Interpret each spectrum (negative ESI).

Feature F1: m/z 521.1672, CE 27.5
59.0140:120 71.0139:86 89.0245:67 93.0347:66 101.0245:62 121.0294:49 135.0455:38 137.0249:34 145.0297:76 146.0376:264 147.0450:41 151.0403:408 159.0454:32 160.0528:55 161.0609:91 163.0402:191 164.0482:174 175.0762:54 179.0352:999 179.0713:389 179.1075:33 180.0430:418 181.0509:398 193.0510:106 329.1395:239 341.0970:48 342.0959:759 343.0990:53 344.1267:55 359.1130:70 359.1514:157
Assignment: C25H29O12-; most likely C25H30O12 as [M-H]-. No structure assigned.
Fragment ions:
- 59.0140 C2H3O2-
- 71.0139 C3H3O2-
- 89.0245 C3H5O3-
- 93.0347 C6H5O-
- 101.0245 C4H5O3-
- 121.0294 C7H5O2-
- 145.0297 C9H5O2-
- 146.0376 C9H6O2-•
- 147.0450 C9H7O2-
- 151.0403 C8H7O3-
- 161.0609 C10H9O2-
- 163.0402 C9H7O3-
- 164.0482 C9H8O3-•
- 175.0762 C11H11O2-
- 179.0352 C9H7O4-
- 179.0713 C10H11O3-
- 180.0430 C9H8O4-•
- 181.0509 C9H9O4-
- 193.0510 C10H9O4-
- 329.1395 C19H21O5-
- 342.0959 C15H18O9-•
- 359.1514 C20H23O6-

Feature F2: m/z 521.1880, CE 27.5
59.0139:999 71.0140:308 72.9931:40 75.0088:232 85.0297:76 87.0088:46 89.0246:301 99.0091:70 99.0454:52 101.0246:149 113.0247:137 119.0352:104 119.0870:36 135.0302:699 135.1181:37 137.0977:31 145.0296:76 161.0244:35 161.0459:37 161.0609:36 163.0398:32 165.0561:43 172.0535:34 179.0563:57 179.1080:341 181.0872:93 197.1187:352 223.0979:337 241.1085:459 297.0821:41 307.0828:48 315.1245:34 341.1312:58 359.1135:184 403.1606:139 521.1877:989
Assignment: Composition C22H33O14-; not identified further.
Fragment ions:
- 59.0139 C2H3O2-
- 71.0140 C3H3O2-
- 72.9931 C2HO3-
- 75.0088 C2H3O3-
- 85.0297 C4H5O2-
- 87.0088 C3H3O3-
- 89.0246 C3H5O3-
- 99.0091 C4H3O3-
- 99.0454 C5H7O2-
- 101.0246 C4H5O3-
- 113.0247 C5H5O3-
- 119.0352 C4H7O4-
- 135.0302 C4H7O5-
- 145.0296 C9H5O2-
- 165.0561 C9H9O3-
- 179.0563 C6H11O6-
- 179.1080 C11H15O2-
- 181.0872 C10H13O3-
- 197.1187 C11H17O3-
- 223.0979 C12H15O4-
- 241.1085 C12H17O5-
- 359.1135 C19H19O7-
- 521.1877 C22H33O14- precursor

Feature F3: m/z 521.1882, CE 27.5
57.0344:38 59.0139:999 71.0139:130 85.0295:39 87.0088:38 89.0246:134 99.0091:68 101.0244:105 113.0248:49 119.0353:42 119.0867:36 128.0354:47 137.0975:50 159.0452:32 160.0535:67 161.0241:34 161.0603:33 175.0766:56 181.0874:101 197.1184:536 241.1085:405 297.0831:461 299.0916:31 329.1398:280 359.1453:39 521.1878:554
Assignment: Composition C22H33O14-; not identified further.
Fragment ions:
- 59.0139 C2H3O2-
- 71.0139 C3H3O2-
- 89.0246 C3H5O3-
- 99.0091 C4H3O3-
- 101.0244 C4H5O3-
- 113.0248 C5H5O3-
- 119.0353 C4H7O4-
- 137.0975 C9H13O-
- 175.0766 C11H11O2-
- 181.0874 C10H13O3-
- 197.1184 C11H17O3-
- 241.1085 C12H17O5-
- 297.0831 C10H17O10-
- 329.1398 C19H21O5-
- 521.1878 C22H33O14- precursor

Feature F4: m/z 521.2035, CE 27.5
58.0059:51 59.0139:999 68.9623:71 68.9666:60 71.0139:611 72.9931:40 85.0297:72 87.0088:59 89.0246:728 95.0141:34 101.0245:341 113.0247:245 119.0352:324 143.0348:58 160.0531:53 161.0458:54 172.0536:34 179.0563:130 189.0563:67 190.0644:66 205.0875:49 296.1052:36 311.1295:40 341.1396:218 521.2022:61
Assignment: Level 3: related to the [M-H]- ion of 2-(4-Methoxyphenyl)ethyl 6-O-alpha-L-arabinopyranosyl-beta-D-glucopyranoside, COc1ccc(CCOC2OC(COC3OCC(O)C(O)C3O)C(O)C(O)C2O)cc1, with +C6H4 (+76.0313 Da). Formula C26H34O11, [M-H]-. Treat the relationship as a lead only. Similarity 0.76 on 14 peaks.
Fragment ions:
- 59.0139 C2H3O2-
- 71.0139 C3H3O2-
- 72.9931 C2HO3-
- 85.0297 C4H5O2-
- 87.0088 C3H3O3-
- 89.0246 C3H5O3-
- 95.0141 C5H3O2-
- 101.0245 C4H5O3-
- 113.0247 C5H5O3-
- 119.0352 C4H7O4-
- 143.0348 C6H7O4-
- 189.0563 C11H9O3-
- 521.2022 C26H33O11- precursor

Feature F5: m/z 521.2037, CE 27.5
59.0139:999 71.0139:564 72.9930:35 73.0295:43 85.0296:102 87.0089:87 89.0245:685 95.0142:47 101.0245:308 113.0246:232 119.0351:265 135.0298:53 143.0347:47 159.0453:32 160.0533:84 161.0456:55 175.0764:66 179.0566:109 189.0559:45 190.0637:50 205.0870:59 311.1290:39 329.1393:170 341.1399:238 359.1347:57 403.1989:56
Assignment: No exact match. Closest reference: 2-(4-Methoxyphenyl)ethyl 6-O-alpha-L-arabinopyranosyl-beta-D-glucopyranoside, COc1ccc(CCOC2OC(COC3OCC(O)C(O)C3O)C(O)C(O)C2O)cc1 ([M-H]- 445.1715), shifted by +76.0313 (+C6H4). Likely C26H34O11, observed as [M-H]-. Treat the relationship as a lead only. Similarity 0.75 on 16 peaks.
Fragment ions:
- 59.0139 C2H3O2-
- 71.0139 C3H3O2-
- 72.9930 C2HO3-
- 73.0295 C3H5O2-
- 85.0296 C4H5O2-
- 87.0089 C3H3O3-
- 89.0245 C3H5O3-
- 95.0142 C5H3O2-
- 101.0245 C4H5O3-
- 113.0246 C5H5O3-
- 119.0351 C4H7O4-
- 143.0347 C6H7O4-
- 159.0453 C10H7O2-
- 189.0559 C11H9O3-

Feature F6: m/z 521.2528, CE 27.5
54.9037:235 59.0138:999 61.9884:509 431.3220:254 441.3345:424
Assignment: Unassigned.

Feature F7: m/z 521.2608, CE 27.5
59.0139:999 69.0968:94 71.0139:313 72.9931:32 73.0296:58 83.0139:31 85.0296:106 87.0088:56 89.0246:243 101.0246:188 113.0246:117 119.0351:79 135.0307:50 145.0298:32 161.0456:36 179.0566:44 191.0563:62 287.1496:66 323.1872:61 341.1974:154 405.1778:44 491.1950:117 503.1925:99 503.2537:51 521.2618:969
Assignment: Composition C24H41O12-; not identified further.
Fragment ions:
- 59.0139 C2H3O2-
- 71.0139 C3H3O2-
- 73.0296 C3H5O2-
- 85.0296 C4H5O2-
- 87.0088 C3H3O3-
- 89.0246 C3H5O3-
- 101.0246 C4H5O3-
- 113.0246 C5H5O3-
- 119.0351 C4H7O4-
- 135.0307 C4H7O5-
- 179.0566 C6H11O6-
- 191.0563 C7H11O6-
- 323.1872 C18H27O5-
- 341.1974 C18H29O6-
- 405.1778 C18H29O10-
- 521.2618 C24H41O12- precursor

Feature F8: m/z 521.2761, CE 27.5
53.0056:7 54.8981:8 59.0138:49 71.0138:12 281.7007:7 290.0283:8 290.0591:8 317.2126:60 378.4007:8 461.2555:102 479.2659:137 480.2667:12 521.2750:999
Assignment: Composition C28H41O9-; not identified further. Likely class: Prenol lipids.
Fragment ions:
- 59.0138 C2H3O2-
- 71.0138 C3H3O2-
- 317.2126 C20H29O3-
- 461.2555 C26H37O7- (C2H4O2 lost)
- 479.2659 C26H39O8- (C2H2O lost)
- 521.2750 C28H41O9- precursor

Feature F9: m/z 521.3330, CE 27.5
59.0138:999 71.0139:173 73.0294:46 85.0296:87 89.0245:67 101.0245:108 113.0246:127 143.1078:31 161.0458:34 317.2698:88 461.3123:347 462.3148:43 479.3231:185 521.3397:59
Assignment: Composition C26H49O10-; not identified further.
Fragment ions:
- 59.0138 C2H3O2-
- 71.0139 C3H3O2-
- 73.0294 C3H5O2-
- 85.0296 C4H5O2-
- 89.0245 C3H5O3-
- 101.0245 C4H5O3-
- 113.0246 C5H5O3-
- 317.2698 C18H37O4-
- 461.3123 C24H45O8- (C2H4O2 lost)
- 479.3231 C24H47O9- (C2H2O lost)
- 521.3397 C26H49O10- precursor

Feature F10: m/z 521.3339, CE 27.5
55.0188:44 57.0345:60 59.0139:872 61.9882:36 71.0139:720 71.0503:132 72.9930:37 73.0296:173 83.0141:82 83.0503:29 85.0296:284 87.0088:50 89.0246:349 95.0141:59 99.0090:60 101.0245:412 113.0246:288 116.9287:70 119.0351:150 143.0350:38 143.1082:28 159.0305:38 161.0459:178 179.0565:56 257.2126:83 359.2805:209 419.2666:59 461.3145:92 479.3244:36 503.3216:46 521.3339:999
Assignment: Composition C26H49O10-; not identified further.
Fragment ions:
- 55.0188 C3H3O-
- 57.0345 C3H5O-
- 59.0139 C2H3O2-
- 71.0139 C3H3O2-
- 71.0503 C4H7O-
- 72.9930 C2HO3-
- 73.0296 C3H5O2-
- 83.0141 C4H3O2-
- 85.0296 C4H5O2-
- 87.0088 C3H3O3-
- 89.0246 C3H5O3-
- 95.0141 C5H3O2-
- 99.0090 C4H3O3-
- 101.0245 C4H5O3-
- 113.0246 C5H5O3-
- 119.0351 C4H7O4-
- 143.0350 C6H7O4-
- 159.0305 C6H7O5-
- 161.0459 C6H9O5-
- 179.0565 C6H11O6-
- 257.2126 C15H29O3-
- 359.2805 C20H39O5-
- 419.2666 C21H39O8-
- 461.3145 C24H45O8- (C2H4O2 lost)
- 479.3244 C24H47O9- (C2H2O lost)
- 521.3339 C26H49O10- precursor

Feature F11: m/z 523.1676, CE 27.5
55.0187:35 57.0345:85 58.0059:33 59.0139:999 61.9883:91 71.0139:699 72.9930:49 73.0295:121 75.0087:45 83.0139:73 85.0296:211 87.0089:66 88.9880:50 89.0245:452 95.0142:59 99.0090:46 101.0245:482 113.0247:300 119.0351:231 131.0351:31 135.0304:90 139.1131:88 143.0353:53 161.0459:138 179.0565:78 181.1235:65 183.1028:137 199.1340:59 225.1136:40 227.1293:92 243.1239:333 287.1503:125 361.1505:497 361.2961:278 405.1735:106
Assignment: Composition C21H31O15-; not identified further.
Fragment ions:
- 57.0345 C3H5O-
- 59.0139 C2H3O2-
- 71.0139 C3H3O2-
- 72.9930 C2HO3-
- 73.0295 C3H5O2-
- 75.0087 C2H3O3-
- 83.0139 C4H3O2-
- 85.0296 C4H5O2-
- 87.0089 C3H3O3-
- 88.9880 C2HO4-
- 89.0245 C3H5O3-
- 95.0142 C5H3O2-
- 99.0090 C4H3O3-
- 101.0245 C4H5O3-
- 113.0247 C5H5O3-
- 119.0351 C4H7O4-
- 135.0304 C4H7O5-
- 139.1131 C9H15O-
- 143.0353 C6H7O4-
- 161.0459 C6H9O5-
- 179.0565 C6H11O6-
- 181.1235 C11H17O2-
- 183.1028 C10H15O3-
- 199.1340 C11H19O3-
- 225.1136 C12H17O4-
- 227.1293 C12H19O4-
- 243.1239 C12H19O5-
- 287.1503 C14H23O6-
- 361.1505 C16H25O9-

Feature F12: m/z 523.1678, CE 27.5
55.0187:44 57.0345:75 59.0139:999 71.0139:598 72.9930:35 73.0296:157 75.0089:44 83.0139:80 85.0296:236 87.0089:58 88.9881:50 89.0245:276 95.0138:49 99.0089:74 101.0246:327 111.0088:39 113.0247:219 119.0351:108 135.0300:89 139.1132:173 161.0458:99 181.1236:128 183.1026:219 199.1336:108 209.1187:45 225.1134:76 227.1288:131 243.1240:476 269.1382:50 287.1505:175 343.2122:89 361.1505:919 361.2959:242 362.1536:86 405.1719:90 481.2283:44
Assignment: Composition C21H31O15-; not identified further.
Fragment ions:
- 55.0187 C3H3O-
- 57.0345 C3H5O-
- 59.0139 C2H3O2-
- 71.0139 C3H3O2-
- 73.0296 C3H5O2-
- 75.0089 C2H3O3-
- 83.0139 C4H3O2-
- 85.0296 C4H5O2-
- 87.0089 C3H3O3-
- 88.9881 C2HO4-
- 89.0245 C3H5O3-
- 95.0138 C5H3O2-
- 99.0089 C4H3O3-
- 101.0246 C4H5O3-
- 113.0247 C5H5O3-
- 119.0351 C4H7O4-
- 135.0300 C4H7O5-
- 139.1132 C9H15O-
- 161.0458 C6H9O5-
- 181.1236 C11H17O2-
- 183.1026 C10H15O3-
- 199.1336 C11H19O3-
- 209.1187 C12H17O3-
- 225.1134 C12H17O4-
- 227.1288 C12H19O4-
- 243.1240 C12H19O5-
- 287.1505 C14H23O6-
- 361.1505 C16H25O9-

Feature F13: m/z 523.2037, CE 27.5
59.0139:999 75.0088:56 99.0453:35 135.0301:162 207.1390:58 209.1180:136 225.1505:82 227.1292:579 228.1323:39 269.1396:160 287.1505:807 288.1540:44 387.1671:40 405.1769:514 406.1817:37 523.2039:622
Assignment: C22H35O14-; most likely C22H36O14 as [M-H]-. No structure assigned.
Fragment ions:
- 59.0139 C2H3O2-
- 75.0088 C2H3O3-
- 135.0301 C4H7O5-
- 207.1390 C13H19O2-
- 209.1180 C12H17O3-
- 225.1505 C13H21O3-
- 227.1292 C12H19O4-
- 269.1396 C14H21O5-
- 287.1505 C14H23O6-
- 387.1671 C18H27O9-
- 405.1769 C18H29O10-
- 523.2039 C22H35O14- precursor

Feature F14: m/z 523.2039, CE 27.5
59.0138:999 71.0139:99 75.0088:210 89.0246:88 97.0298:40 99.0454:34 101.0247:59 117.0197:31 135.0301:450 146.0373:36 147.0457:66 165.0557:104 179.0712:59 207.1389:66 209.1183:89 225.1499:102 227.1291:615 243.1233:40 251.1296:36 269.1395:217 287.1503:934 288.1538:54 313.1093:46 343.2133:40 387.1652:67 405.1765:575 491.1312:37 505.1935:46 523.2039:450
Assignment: C22H35O14-; most likely C22H36O14 as [M-H]-. No structure assigned.
Fragment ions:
- 59.0138 C2H3O2-
- 71.0139 C3H3O2-
- 75.0088 C2H3O3-
- 89.0246 C3H5O3-
- 97.0298 C5H5O2-
- 101.0247 C4H5O3-
- 135.0301 C4H7O5-
- 147.0457 C9H7O2-
- 165.0557 C9H9O3-
- 179.0712 C10H11O3-
- 207.1389 C13H19O2-
- 209.1183 C12H17O3-
- 225.1499 C13H21O3-
- 227.1291 C12H19O4-
- 269.1395 C14H21O5-
- 287.1503 C14H23O6-
- 343.2133 C18H31O6-
- 405.1765 C18H29O10-
- 505.1935 C22H33O13- (H2O lost)
- 523.2039 C22H35O14- precursor

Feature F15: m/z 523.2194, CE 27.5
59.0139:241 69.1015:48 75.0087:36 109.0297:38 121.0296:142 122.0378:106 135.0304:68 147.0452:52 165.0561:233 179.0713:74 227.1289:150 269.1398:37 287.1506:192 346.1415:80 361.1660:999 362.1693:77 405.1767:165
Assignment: Composition C26H35O11-; not identified further.
Fragment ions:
- 59.0139 C2H3O2-
- 121.0296 C7H5O2-
- 122.0378 C7H6O2-•
- 135.0304 C4H7O5-
- 147.0452 C9H7O2-
- 165.0561 C9H9O3-
- 179.0713 C10H11O3-
- 227.1289 C12H19O4-
- 287.1506 C14H23O6-
- 361.1660 C20H25O6-
- 405.1767 C18H29O10-

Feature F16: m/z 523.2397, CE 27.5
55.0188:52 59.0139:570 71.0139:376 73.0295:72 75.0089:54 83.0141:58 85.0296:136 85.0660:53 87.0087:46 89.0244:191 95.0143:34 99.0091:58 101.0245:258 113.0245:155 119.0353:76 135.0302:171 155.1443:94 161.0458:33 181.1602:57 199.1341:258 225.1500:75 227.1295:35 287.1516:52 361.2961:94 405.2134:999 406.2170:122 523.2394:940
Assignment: C23H39O13-; most likely C23H40O13 as [M-H]-. No structure assigned.
Fragment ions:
- 55.0188 C3H3O-
- 59.0139 C2H3O2-
- 71.0139 C3H3O2-
- 73.0295 C3H5O2-
- 75.0089 C2H3O3-
- 83.0141 C4H3O2-
- 85.0296 C4H5O2-
- 85.0660 C5H9O-
- 87.0087 C3H3O3-
- 89.0244 C3H5O3-
- 99.0091 C4H3O3-
- 101.0245 C4H5O3-
- 113.0245 C5H5O3-
- 119.0353 C4H7O4-
- 135.0302 C4H7O5-
- 155.1443 C10H19O-
- 181.1602 C12H21O-
- 199.1341 C11H19O3-
- 225.1500 C13H21O3-
- 287.1516 C14H23O6-
- 405.2134 C19H33O9-
- 523.2394 C23H39O13- precursor

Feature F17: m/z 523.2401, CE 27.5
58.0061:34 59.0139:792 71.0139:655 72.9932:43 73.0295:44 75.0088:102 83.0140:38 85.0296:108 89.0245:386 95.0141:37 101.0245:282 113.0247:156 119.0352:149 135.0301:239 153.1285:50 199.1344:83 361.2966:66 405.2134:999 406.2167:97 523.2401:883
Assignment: C23H39O13-; most likely C23H40O13 as [M-H]-. No structure assigned.
Fragment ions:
- 59.0139 C2H3O2-
- 71.0139 C3H3O2-
- 72.9932 C2HO3-
- 73.0295 C3H5O2-
- 75.0088 C2H3O3-
- 85.0296 C4H5O2-
- 89.0245 C3H5O3-
- 101.0245 C4H5O3-
- 113.0247 C5H5O3-
- 119.0352 C4H7O4-
- 135.0301 C4H7O5-
- 153.1285 C10H17O-
- 199.1344 C11H19O3-
- 405.2134 C19H33O9-
- 523.2401 C23H39O13- precursor

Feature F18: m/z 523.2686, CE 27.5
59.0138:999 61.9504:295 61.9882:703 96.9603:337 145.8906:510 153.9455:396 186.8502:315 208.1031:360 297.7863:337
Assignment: No annotation.

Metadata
Organism listed for the study: Platycodon grandiflorus
MS platform: Q Exactive
Project: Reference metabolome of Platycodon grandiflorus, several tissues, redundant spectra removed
